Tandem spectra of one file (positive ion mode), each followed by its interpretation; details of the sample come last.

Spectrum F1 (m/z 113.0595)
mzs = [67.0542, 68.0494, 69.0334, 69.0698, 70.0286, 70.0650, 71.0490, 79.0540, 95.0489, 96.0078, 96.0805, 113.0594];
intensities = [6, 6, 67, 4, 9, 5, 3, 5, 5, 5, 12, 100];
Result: Ion formula C6H9O2+; adduct and structure open. Elutes at 212 s.
Chance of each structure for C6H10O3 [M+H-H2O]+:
- (Hydroxyethyl)methacrylate, C=C(C)C(=O)OCCO 0.39
- other 0.61
Annotated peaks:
- 113.0594 precursor
- 95.0489 C6H7O+
- 71.0490 C4H7O+
- 69.0698 C5H9+
- 69.0334 C4H5O+
- 67.0542 C5H7+

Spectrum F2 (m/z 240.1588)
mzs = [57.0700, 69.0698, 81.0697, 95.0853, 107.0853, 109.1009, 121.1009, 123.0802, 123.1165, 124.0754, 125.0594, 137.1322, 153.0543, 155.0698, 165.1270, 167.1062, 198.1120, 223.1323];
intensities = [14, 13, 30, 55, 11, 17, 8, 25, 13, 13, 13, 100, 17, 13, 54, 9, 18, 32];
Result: Ion formula probably C13H22NO3+. Elutes at 213 s.
Annotated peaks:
- 223.1323 C13H19O3+
- 198.1120 C10H16NO3+
- 167.1062 C10H15O2+
- 165.1270 C11H17O+
- 155.0698 C8H11O3+
- 153.0543 C8H9O3+
- 137.1322 C10H17+
- 125.0594 C7H9O2+
- 124.0754 C7H10NO+
- 123.0802 C8H11O+
- 109.1009 C8H13+
- 107.0853 C8H11+
- 95.0853 C7H11+
- 81.0697 C6H9+
- 69.0698 C5H9+
- 57.0700 C4H9+

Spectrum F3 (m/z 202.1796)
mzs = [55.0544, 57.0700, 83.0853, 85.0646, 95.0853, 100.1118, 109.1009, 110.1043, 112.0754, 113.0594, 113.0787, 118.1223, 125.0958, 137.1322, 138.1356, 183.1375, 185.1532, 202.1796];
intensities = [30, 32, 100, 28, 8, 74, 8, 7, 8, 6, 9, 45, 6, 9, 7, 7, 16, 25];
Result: Ion formula C11H24NO2+; adduct and structure open. Likely class: Fatty Acyls. Elutes at 218 s.
Annotated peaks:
- 202.1796 precursor
- 185.1532 C11H21O2+
- 137.1322 C10H17+
- 125.0958 C8H13O+
- 118.1223 C6H16NO+
- 109.1009 C8H13+
- 100.1118 C6H14N+
- 95.0853 C7H11+
- 85.0646 C5H9O+
- 83.0853 C6H11+
- 57.0700 C4H9+
- 55.0544 C4H7+

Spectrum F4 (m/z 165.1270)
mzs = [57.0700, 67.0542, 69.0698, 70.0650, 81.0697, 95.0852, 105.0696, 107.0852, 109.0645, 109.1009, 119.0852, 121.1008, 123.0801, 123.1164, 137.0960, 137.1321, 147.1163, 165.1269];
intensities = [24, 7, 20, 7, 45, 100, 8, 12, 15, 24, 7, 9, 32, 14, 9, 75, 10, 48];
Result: Ion formula C11H17O+; adduct and structure open. Elutes at 219 s.
Annotated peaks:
- 165.1269 precursor
- 147.1163 C11H15+
- 137.1321 C10H17+
- 137.0960 C9H13O+
- 123.0801 C8H11O+
- 119.0852 C9H11+
- 109.1009 C8H13+
- 109.0645 C7H9O+
- 107.0852 C8H11+
- 105.0696 C8H9+
- 95.0852 C7H11+
- 81.0697 C6H9+
- 69.0698 C5H9+
- 67.0542 C5H7+
- 57.0700 C4H9+

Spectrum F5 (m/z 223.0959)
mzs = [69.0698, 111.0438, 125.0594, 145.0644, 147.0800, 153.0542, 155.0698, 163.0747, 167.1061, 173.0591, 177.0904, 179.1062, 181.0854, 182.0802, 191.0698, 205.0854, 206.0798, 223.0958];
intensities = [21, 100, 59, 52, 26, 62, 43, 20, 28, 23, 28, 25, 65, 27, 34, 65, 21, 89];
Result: Ion formula C12H15O4+; adduct and structure open. Elutes at 220 s.
Annotated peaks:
- 223.0958 precursor
- 205.0854 C12H13O3+
- 191.0698 C11H11O3+
- 181.0854 C10H13O3+
- 179.1062 C11H15O2+
- 177.0904 C11H13O2+
- 173.0591 C11H9O2+
- 167.1061 C10H15O2+
- 163.0747 C10H11O2+
- 155.0698 C8H11O3+
- 153.0542 C8H9O3+
- 147.0800 C10H11O+
- 145.0644 C10H9O+
- 125.0594 C7H9O2+
- 111.0438 C6H7O2+
- 69.0698 C5H9+

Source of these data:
Source: Alternaria
MS platform: Q Exactive
Method: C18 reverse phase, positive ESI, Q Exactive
Material: fungal culture extract
Time: 3 weeks
Extract: ethyl acetate
Title: Chemical and Genetic Fungal Diversity
